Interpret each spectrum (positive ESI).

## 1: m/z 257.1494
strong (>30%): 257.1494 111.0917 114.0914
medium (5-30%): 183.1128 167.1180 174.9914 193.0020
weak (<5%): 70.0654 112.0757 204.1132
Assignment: Likely formula C12H20N2O4 ([M+H]+, ion C12H21N2O4+). Elutes at 0.4 min.
Peak formulas, by exact mass: 70.0654 C4H8N+; 111.0917 C6H11N2+; 112.0757 C6H10NO+; 114.0914 C6H12NO+; 167.1180 C9H15N2O+ (loss of C3H6O3); 183.1128 C9H15N2O2+ (loss of C3H6O2); 257.1494 C12H21N2O4+ (precursor)
Possible structures for C12H20N2O4 [M+H]+ (probability): CCOC(=O)C1CC2CN(C(=O)OCC)CC2N1 (0.10); something else (0.90)

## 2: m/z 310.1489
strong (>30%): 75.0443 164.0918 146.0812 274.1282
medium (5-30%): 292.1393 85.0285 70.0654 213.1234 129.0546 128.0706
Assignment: Tentative composition C12H24NO8+. Elutes at 0.4 min.
Peak formulas, by exact mass: 70.0654 C4H8N+; 75.0443 C3H7O2+; 85.0285 C4H5O2+; 128.0706 C6H10NO2+; 129.0546 C6H9O3+; 146.0812 C6H12NO3+; 164.0918 C6H14NO4+; 274.1282 C12H20NO6+ (loss of 2 H2O); 292.1393 C12H22NO7+ (loss of H2O)

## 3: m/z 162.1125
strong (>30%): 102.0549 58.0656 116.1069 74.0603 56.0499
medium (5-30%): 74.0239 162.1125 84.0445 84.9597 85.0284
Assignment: Ion formula C7H16NO3+; adduct and structure open. Elutes at 0.4 min.
Peak formulas, by exact mass: 56.0499 C3H6N+; 58.0656 C3H8N+; 74.0239 C2H4NO2+ (loss of C5H12O); 74.0603 C3H8NO+ (loss of C4H8O2); 84.0445 C4H6NO+ (loss of C3H10O2); 85.0284 C4H5O2+ (loss of C3H11NO); 102.0549 C4H8NO2+ (loss of C3H8O); 116.1069 C6H14NO+ (loss of CH2O2); 162.1125 C7H16NO3+ (precursor)

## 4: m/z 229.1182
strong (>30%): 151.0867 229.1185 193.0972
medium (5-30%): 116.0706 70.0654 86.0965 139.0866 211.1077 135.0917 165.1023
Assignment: Ion formula C10H17N2O4+; adduct and structure open. Elutes at 0.4 min.
Peak formulas, by exact mass: 70.0654 C4H8N+; 86.0965 C5H12N+; 116.0706 C5H10NO2+; 135.0917 C8H11N2+ (loss of C2H6O4); 139.0866 C7H11N2O+ (loss of C3H6O3); 151.0867 C8H11N2O+ (loss of C2H6O3); 165.1023 C9H13N2O+ (loss of CH2O2 + H2O); 193.0972 C10H13N2O2+ (loss of 2 H2O); 211.1077 C10H15N2O3+ (loss of H2O); 229.1185 C10H17N2O4+ (precursor)

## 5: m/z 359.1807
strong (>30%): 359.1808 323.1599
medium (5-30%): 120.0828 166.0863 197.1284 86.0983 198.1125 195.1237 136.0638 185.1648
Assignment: Likely formula C16H26N2O7 ([M+H]+, ion C16H27N2O7+). Elutes at 0.4 min.
Peak formulas, by exact mass: 136.0638 C7H8N2O+•; 166.0863 C9H12NO2+; 185.1648 C10H21N2O+; 197.1284 C10H17N2O2+; 198.1125 C10H16NO3+; 323.1599 C16H23N2O5+ (loss of 2 H2O); 359.1808 C16H27N2O7+ (precursor)

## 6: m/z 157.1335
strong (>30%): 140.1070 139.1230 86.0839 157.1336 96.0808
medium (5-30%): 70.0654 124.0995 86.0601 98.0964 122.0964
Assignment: Ion formula C8H17N2O+; adduct and structure open. Elutes at 0.4 min.
Peak formulas, by exact mass: 70.0654 C4H8N+ (loss of C4H9NO); 86.0601 C4H8NO+ (loss of C4H9N); 96.0808 C6H10N+ (loss of C2H7NO); 98.0964 C6H12N+ (loss of C2H5NO); 122.0964 C8H12N+ (loss of H2O + NH3); 139.1230 C8H15N2+ (loss of H2O); 140.1070 C8H14NO+ (loss of NH3); 157.1336 C8H17N2O+ (precursor)

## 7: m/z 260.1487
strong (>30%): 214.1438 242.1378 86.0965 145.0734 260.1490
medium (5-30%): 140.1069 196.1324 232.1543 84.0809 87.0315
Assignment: Ion formula C12H22NO5+; adduct and structure open. Elutes at 0.4 min.
Peak formulas, by exact mass: 84.0809 C5H10N+; 86.0965 C5H12N+; 140.1069 C8H14NO+; 196.1324 C11H18NO2+ (loss of CH2O2 + H2O); 214.1438 C11H20NO3+ (loss of CH2O2); 232.1543 C11H22NO4+ (loss of CO); 242.1378 C12H20NO4+ (loss of H2O); 260.1490 C12H22NO5+ (precursor)

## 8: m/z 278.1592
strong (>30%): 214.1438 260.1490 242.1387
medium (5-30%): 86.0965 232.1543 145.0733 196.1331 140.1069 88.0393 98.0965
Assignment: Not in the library, but it fragments like a known compound (CC(C)CC(NC(C=O)C(O)C(O)C(O)CO)C(=O)O) offset by -15.9949 = -O. So [M+H]+ of C12H23NO6. The link is tentative. Elutes at 0.4 min.
Peak formulas, by exact mass: 86.0965 C5H12N+; 140.1069 C8H14NO+; 196.1331 C11H18NO2+ (loss of CH6O4); 214.1438 C11H20NO3+ (loss of CH2O2 + H2O); 232.1543 C11H22NO4+ (loss of CH2O2); 242.1387 C12H20NO4+ (loss of 2 H2O); 260.1490 C12H22NO5+ (loss of H2O)

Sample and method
Sample origin: Homo sapiens
MS platform: Q Exactive
Study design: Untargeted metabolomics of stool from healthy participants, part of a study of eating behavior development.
Sample: material: stool; clinical group: healthy; extract: ethanol-water (9:1); method: C18 RP-UHPLC, Q Exactive, positive mode
Study: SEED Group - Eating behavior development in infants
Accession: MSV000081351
